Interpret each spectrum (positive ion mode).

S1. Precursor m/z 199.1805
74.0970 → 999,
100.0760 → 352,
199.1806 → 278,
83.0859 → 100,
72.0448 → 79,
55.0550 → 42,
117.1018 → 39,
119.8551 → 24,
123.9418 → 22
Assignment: Ion C11H23N2O+, likely [M+H]+ of C11H22N2O; structure open. Class: Organic carbonic acids and derivatives. RT = 0.3 min.
Ranked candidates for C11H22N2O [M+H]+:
  0.20 3-cyclohexyl-1,1-diethylurea, CCN(CC)C(=O)NC1CCCCC1
  0.80 something else
Assigned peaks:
  199.1806 = precursor
  100.0760 = C5H10NO+ loss of C6H13N
  83.0859 = C6H11+
  74.0970 = C4H12N+
  72.0448 = C3H6NO+
  55.0550 = C4H7+

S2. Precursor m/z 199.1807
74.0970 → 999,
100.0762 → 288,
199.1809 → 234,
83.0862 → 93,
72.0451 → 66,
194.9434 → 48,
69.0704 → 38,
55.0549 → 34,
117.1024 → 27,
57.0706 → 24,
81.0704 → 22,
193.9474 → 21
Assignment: Ion C11H23N2O+, likely [M+H]+ of C11H22N2O; structure open. Class: Organic carbonic acids and derivatives. RT = 0.4 min.
Ranked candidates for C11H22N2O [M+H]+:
  0.20 3-cyclohexyl-1,1-diethylurea, CCN(CC)C(=O)NC1CCCCC1
  0.80 something else
Assigned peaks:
  199.1809 = precursor
  100.0762 = C5H10NO+ loss of C6H13N
  83.0862 = C6H11+
  74.0970 = C4H12N+
  72.0451 = C3H6NO+

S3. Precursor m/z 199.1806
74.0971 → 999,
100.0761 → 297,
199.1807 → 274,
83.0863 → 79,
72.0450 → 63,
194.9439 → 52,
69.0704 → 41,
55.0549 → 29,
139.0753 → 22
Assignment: Ion C11H23N2O+, likely [M+H]+ of C11H22N2O; structure open. Class: Organic carbonic acids and derivatives. RT = 0.5 min.
Ranked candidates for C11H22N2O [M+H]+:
  0.20 3-cyclohexyl-1,1-diethylurea, CCN(CC)C(=O)NC1CCCCC1
  0.80 something else
Assigned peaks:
  199.1807 = precursor
  100.0761 = C5H10NO+ loss of C6H13N
  83.0863 = C6H11+
  74.0971 = C4H12N+
  72.0450 = C3H6NO+
  69.0704 = C5H9+

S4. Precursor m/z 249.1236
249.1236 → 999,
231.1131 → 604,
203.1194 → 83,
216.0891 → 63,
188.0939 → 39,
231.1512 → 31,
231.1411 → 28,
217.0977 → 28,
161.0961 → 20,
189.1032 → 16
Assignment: Ion C13H17N2O3+, likely [M+H]+ of C13H16N2O3; structure open. RT = 0.7 min.
Ranked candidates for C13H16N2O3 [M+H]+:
  0.05 Cc1c(N)c(O)c2c(C)c3n(c2c1O)CCC3O
  0.05 Cc1c(CO)c2c(n1C)C(=O)C=C(N(C)C)C2=O
  0.03 CC1=C(N2CC2)C(=O)C(CCO)=C(N2CC2)C1=O
  0.87 something else
Assigned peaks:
  249.1236 = precursor
  231.1131 = C13H15N2O2+ loss of H2O
  217.0977 = C12H13N2O2+ loss of CH4O
  216.0891 = C12H12N2O2+•

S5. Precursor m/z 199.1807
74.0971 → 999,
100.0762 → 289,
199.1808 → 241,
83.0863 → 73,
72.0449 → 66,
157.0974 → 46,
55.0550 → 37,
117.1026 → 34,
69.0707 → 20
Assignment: Ion C11H23N2O+, likely [M+H]+ of C11H22N2O; structure open. Class: Organic carbonic acids and derivatives. RT = 0.7 min.
Ranked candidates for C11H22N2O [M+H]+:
  0.20 3-cyclohexyl-1,1-diethylurea, CCN(CC)C(=O)NC1CCCCC1
  0.80 something else
Assigned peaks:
  199.1808 = precursor
  100.0762 = C5H10NO+ loss of C6H13N
  83.0863 = C6H11+
  74.0971 = C4H12N+
  72.0449 = C3H6NO+

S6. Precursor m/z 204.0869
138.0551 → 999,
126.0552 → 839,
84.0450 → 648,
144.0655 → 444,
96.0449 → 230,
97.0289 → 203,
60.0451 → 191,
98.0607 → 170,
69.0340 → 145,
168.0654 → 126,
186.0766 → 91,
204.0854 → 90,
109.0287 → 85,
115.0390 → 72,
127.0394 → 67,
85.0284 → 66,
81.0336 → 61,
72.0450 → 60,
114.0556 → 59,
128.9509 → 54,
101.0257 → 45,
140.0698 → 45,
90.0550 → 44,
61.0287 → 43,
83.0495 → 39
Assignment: N-acetylglucosamine, C8H15NO6, [M+H-H2O]+, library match (level 2). SMILES CC(=O)NC1C(O)OC(CO)C(O)C1O The spectrum does not separate it from N-Acetyl-D-Mannosamine (CC(O)=NC(C=O)C(O)C(O)C(O)CO). Class: Organic oxygen compounds / Organooxygen compounds. RT = 0.8 min.
Assigned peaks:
  204.0854 = precursor
  186.0766 = C8H12NO4+ loss of H2O
  168.0654 = C8H10NO3+ loss of 2 H2O
  144.0655 = C6H10NO3+ loss of C2H4O2
  138.0551 = C7H8NO2+ loss of CH6O3
  127.0394 = C6H7O3+ loss of C2H7NO2
  126.0552 = C6H8NO2+ loss of C2H6O3
  114.0556 = C5H8NO2+ loss of C3H6O3
  109.0287 = C6H5O2+ loss of C2H9NO3
  98.0607 = C5H8NO+
  97.0289 = C5H5O2+
  96.0449 = C5H6NO+
  90.0550 = C3H8NO2+
  85.0284 = C4H5O2+
  84.0450 = C4H6NO+
  83.0495 = C5H7O+
  81.0336 = C5H5O+
  72.0450 = C3H6NO+
  69.0340 = C4H5O+
  61.0287 = C2H5O2+
  60.0451 = C2H6NO+

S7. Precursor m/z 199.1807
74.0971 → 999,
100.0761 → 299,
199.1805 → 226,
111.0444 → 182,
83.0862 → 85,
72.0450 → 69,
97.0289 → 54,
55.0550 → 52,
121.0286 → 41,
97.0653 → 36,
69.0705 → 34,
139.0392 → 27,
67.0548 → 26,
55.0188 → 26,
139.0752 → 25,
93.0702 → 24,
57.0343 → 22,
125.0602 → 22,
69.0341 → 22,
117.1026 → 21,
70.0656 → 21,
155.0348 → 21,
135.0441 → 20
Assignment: Ion C11H23N2O+, likely [M+H]+ of C11H22N2O; structure open. Class: Organic carbonic acids and derivatives. RT = 0.8 min.
Ranked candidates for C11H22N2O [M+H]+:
  0.20 3-cyclohexyl-1,1-diethylurea, CCN(CC)C(=O)NC1CCCCC1
  0.80 something else
Assigned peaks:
  199.1805 = precursor
  100.0761 = C5H10NO+ loss of C6H13N
  83.0862 = C6H11+
  74.0971 = C4H12N+
  72.0450 = C3H6NO+
  55.0550 = C4H7+

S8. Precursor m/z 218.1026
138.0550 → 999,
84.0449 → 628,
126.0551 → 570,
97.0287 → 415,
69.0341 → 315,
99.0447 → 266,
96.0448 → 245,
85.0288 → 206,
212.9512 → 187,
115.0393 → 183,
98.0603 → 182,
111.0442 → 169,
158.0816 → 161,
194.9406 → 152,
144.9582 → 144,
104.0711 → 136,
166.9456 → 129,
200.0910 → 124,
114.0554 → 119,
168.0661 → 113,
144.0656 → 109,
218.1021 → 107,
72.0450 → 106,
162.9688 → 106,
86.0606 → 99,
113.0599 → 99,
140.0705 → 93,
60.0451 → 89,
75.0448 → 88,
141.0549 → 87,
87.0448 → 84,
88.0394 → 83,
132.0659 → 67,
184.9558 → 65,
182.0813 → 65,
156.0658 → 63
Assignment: Composition C9H16NO5+; not identified further. RT = 0.8 min.
Assigned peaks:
  218.1021 = precursor
  182.0813 = C9H12NO3+ loss of 2 H2O
  168.0661 = C8H10NO3+ loss of CH6O2
  158.0816 = C7H12NO3+ loss of C2H4O2
  156.0658 = C7H10NO3+ loss of C2H6O2
  144.0656 = C6H10NO3+ loss of C3H6O2
  141.0549 = C7H9O3+ loss of C2H7NO2
  140.0705 = C7H10NO2+ loss of C2H6O3
  138.0550 = C7H8NO2+ loss of C2H8O3
  132.0659 = C5H10NO3+ loss of C4H6O2
  126.0551 = C6H8NO2+ loss of C3H8O3
  115.0393 = C5H7O3+
  114.0554 = C5H8NO2+
  113.0599 = C6H9O2+
  111.0442 = C6H7O2+
  104.0711 = C4H10NO2+
  99.0447 = C5H7O2+
  98.0603 = C5H8NO+
  97.0287 = C5H5O2+
  96.0448 = C5H6NO+
  88.0394 = C3H6NO2+
  87.0448 = C4H7O2+
  86.0606 = C4H8NO+
  85.0288 = C4H5O2+
  84.0449 = C4H6NO+
  75.0448 = C3H7O2+
  72.0450 = C3H6NO+
  69.0341 = C4H5O+
  60.0451 = C2H6NO+

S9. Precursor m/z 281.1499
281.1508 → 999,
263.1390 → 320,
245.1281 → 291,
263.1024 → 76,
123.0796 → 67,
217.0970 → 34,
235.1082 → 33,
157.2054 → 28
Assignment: Composition C14H21N2O4+; not identified further. RT = 0.9 min.
Assigned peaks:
  281.1508 = precursor
  263.1390 = C14H19N2O3+ loss of H2O
  245.1281 = C14H17N2O2+ loss of 2 H2O
  235.1082 = C12H15N2O3+ loss of C2H6O
  217.0970 = C12H13N2O2+ loss of C2H8O2

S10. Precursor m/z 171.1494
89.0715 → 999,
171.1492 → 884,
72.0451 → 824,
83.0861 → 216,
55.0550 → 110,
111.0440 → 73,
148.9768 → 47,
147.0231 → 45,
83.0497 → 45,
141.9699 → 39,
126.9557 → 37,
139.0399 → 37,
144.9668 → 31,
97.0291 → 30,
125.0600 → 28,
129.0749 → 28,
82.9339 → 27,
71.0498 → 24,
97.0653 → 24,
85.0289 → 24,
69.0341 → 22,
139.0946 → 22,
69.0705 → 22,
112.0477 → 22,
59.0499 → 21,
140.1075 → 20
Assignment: Ion C9H19N2O+, likely [M+H]+ of C9H18N2O; structure open. RT = 0.9 min.
Ranked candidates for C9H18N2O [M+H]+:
  0.24 3-Cyclohexyl-1,1-dimethylurea, CN(C)C(=O)NC1CCCCC1
  0.76 something else
Assigned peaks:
  171.1492 = precursor
  89.0715 = C3H9N2O+ loss of C6H10
  83.0861 = C6H11+ loss of C3H8N2O
  83.0497 = C5H7O+ loss of C4H12N2
  72.0451 = C3H6NO+ loss of C6H13N
  55.0550 = C4H7+

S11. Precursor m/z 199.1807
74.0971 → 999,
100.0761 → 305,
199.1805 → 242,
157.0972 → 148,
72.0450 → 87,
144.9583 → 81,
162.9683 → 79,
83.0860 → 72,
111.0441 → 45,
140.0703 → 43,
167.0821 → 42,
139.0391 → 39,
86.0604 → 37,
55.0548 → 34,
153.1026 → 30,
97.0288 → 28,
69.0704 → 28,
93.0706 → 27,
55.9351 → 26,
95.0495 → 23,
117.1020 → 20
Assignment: Ion C11H23N2O+, likely [M+H]+ of C11H22N2O; structure open. Class: Organic carbonic acids and derivatives. RT = 0.9 min.
Ranked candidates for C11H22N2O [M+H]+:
  0.20 3-cyclohexyl-1,1-diethylurea, CCN(CC)C(=O)NC1CCCCC1
  0.80 something else
Assigned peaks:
  199.1805 = precursor
  100.0761 = C5H10NO+ loss of C6H13N
  83.0860 = C6H11+
  74.0971 = C4H12N+
  72.0450 = C3H6NO+

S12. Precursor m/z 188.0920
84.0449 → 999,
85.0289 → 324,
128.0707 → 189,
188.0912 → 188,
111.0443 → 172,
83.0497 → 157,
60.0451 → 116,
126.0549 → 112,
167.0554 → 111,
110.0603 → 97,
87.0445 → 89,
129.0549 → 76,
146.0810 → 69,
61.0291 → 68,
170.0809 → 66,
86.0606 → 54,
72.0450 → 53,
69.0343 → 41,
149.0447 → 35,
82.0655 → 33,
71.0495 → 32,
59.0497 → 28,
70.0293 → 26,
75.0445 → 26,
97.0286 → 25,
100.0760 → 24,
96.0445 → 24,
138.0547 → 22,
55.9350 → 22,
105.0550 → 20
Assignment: Composition C8H14NO4+; not identified further. Class: Organooxygen compounds. Possibly formed in the source. RT = 0.9 min.
Assigned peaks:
  188.0912 = precursor
  170.0809 = C8H12NO3+ loss of H2O
  146.0810 = C6H12NO3+ loss of C2H2O
  129.0549 = C6H9O3+ loss of C2H5NO
  128.0707 = C6H10NO2+ loss of C2H4O2
  126.0549 = C6H8NO2+ loss of C2H6O2
  111.0443 = C6H7O2+ loss of C2H7NO2
  110.0603 = C6H8NO+ loss of C2H6O3
  87.0445 = C4H7O2+
  86.0606 = C4H8NO+
  85.0289 = C4H5O2+
  84.0449 = C4H6NO+
  83.0497 = C5H7O+
  72.0450 = C3H6NO+
  69.0343 = C4H5O+
  61.0291 = C2H5O2+
  60.0451 = C2H6NO+

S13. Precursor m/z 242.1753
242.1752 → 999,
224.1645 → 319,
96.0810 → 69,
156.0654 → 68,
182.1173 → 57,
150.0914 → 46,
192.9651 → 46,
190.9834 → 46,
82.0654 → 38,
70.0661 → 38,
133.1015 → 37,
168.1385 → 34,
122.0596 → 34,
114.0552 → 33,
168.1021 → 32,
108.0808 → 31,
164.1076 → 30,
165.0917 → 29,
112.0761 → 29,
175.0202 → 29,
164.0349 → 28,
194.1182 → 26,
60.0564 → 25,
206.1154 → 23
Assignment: Composition C13H24NO3+; not identified further. RT = 1.0 min.
Ranked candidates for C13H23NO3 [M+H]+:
  0.06 Dioscoretine, CC(CC(=O)O)CC1(O)CC2CCC1CN2C
  0.04 methyl 2-[(3Z)-3-hydroxyimino-2-pentylcyclopentyl]acetate, CCCCCC1C(=NO)CCC1CC(=O)OC
  0.90 something else
Assigned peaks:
  242.1752 = precursor
  224.1645 = C13H22NO2+ loss of H2O
  194.1182 = C11H16NO2+ loss of C2H8O
  182.1173 = C10H16NO2+ loss of C3H8O
  168.1385 = C10H18NO+ loss of C3H6O2
  168.1021 = C9H14NO2+ loss of C4H10O
  165.0917 = C10H13O2+ loss of C3H11NO
  164.1076 = C10H14NO+ loss of C3H10O2
  156.0654 = C7H10NO3+ loss of C6H14
  133.1015 = C10H13+
  122.0596 = C7H8NO+
  114.0552 = C5H8NO2+
  112.0761 = C6H10NO+
  108.0808 = C7H10N+
  96.0810 = C6H10N+
  82.0654 = C5H8N+
  70.0661 = C4H8N+

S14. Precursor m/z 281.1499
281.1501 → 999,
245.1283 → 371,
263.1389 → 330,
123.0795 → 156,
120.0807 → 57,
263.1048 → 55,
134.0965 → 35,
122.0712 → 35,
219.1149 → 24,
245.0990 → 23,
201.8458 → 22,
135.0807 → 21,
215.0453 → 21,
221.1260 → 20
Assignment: Composition C14H21N2O4+; not identified further. RT = 1.0 min.
Assigned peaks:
  281.1501 = precursor
  263.1389 = C14H19N2O3+ loss of H2O
  245.1283 = C14H17N2O2+ loss of 2 H2O
  135.0807 = C9H11O+
  134.0965 = C9H12N+
  120.0807 = C8H10N+

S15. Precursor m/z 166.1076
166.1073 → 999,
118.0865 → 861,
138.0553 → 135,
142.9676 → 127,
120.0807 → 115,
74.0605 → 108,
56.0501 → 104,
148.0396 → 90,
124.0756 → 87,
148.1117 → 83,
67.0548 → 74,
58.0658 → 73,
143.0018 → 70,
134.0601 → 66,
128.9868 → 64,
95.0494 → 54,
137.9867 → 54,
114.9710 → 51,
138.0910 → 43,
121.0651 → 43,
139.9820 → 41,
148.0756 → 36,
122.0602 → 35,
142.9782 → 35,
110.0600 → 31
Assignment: Composition C6H16NO4+; not identified further. RT = 1.0 min.
Ranked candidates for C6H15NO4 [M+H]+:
  0.45 2-hydroxy-N,N-bis(2-hydroxyethyl)ethanamine oxide, [O-][N+](CCO)(CCO)CCO
  0.55 something else
Assigned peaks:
  166.1073 = precursor
  118.0865 = C5H12NO2+ loss of CH4O2
  95.0494 = C6H7O+ loss of H9NO3
  74.0605 = C3H8NO+ loss of C3H8O3
  67.0548 = C5H7+ loss of CH9NO4
  58.0658 = C3H8N+
  56.0501 = C3H6N+

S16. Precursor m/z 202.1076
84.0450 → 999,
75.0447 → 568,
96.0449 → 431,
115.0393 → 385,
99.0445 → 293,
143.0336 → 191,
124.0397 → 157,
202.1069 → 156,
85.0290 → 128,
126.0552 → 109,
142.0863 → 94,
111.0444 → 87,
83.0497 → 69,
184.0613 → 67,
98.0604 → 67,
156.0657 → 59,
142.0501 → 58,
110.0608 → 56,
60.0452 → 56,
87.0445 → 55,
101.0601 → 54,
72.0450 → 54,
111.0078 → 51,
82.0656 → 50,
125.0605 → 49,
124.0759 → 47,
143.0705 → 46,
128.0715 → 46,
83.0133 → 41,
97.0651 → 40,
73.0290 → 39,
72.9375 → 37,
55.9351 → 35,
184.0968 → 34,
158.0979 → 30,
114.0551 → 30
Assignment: Composition C9H16NO4+; not identified further. RT = 1.0 min.
Assigned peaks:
  202.1069 = precursor
  156.0657 = C7H10NO3+ loss of C2H6O
  143.0705 = C7H11O3+ loss of C2H5NO
  143.0336 = C6H7O4+ loss of C3H9N
  142.0863 = C7H12NO2+ loss of C2H4O2
  142.0501 = C6H8NO3+ loss of C3H8O
  128.0715 = C6H10NO2+ loss of C3H6O2
  126.0552 = C6H8NO2+ loss of C3H8O2
  125.0605 = C7H9O2+ loss of C2H7NO2
  124.0759 = C7H10NO+ loss of C2H6O3
  124.0397 = C6H6NO2+ loss of C3H10O2
  115.0393 = C5H7O3+ loss of C4H9NO
  111.0444 = C6H7O2+ loss of C3H9NO2
  111.0078 = C5H3O3+ loss of C4H13NO
  110.0608 = C6H8NO+ loss of C3H8O3
  101.0601 = C5H9O2+
  99.0445 = C5H7O2+
  98.0604 = C5H8NO+
  97.0651 = C6H9O+
  96.0449 = C5H6NO+
  87.0445 = C4H7O2+
  85.0290 = C4H5O2+
  84.0450 = C4H6NO+
  83.0497 = C5H7O+
  83.0133 = C4H3O2+
  82.0656 = C5H8N+
  75.0447 = C3H7O2+
  72.0450 = C3H6NO+
  60.0452 = C2H6NO+

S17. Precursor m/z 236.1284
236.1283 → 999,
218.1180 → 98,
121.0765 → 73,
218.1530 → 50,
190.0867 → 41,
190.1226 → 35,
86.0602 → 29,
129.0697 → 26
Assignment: Composition C13H18NO3+; not identified further. RT = 1.0 min.
Ranked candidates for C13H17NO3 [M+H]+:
  0.16 Virosine B, O=C1C=C2CC3C(O)CC2(O1)C1CCCCN31
  0.07 O=C1C=C2C(O)CC3CC2(O1)C1CCCCN31
  0.77 something else
Assigned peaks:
  236.1283 = precursor
  218.1180 = C13H16NO2+ loss of H2O
  190.1226 = C12H16NO+ loss of CH2O2
  190.0867 = C11H12NO2+ loss of C2H6O
  129.0697 = C10H9+
  86.0602 = C4H8NO+

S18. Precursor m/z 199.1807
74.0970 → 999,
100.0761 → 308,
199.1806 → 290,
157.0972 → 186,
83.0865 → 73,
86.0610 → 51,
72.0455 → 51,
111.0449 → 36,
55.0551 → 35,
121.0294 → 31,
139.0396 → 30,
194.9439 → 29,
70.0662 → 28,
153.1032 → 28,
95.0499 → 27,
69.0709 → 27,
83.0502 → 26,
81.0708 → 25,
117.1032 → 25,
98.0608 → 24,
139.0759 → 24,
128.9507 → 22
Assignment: Ion C11H23N2O+, likely [M+H]+ of C11H22N2O; structure open. Class: Organic carbonic acids and derivatives. RT = 1.0 min.
Ranked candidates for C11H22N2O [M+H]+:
  0.20 3-cyclohexyl-1,1-diethylurea, CCN(CC)C(=O)NC1CCCCC1
  0.80 something else
Assigned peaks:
  199.1806 = precursor
  100.0761 = C5H10NO+ loss of C6H13N
  86.0610 = C4H8NO+
  83.0865 = C6H11+
  74.0970 = C4H12N+
  72.0455 = C3H6NO+

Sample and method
Source given for the study: environmental samples
Mass spectrometer: Q Exactive HF
Preparation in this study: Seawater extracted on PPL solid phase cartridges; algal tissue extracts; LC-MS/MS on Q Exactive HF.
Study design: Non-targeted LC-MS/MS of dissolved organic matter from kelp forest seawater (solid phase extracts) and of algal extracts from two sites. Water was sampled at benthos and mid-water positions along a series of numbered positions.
Setting: kelp forest site 1
Extract: PPL solid phase extraction
Material: seawater dissolved organic matter
Water position: Benthos
Data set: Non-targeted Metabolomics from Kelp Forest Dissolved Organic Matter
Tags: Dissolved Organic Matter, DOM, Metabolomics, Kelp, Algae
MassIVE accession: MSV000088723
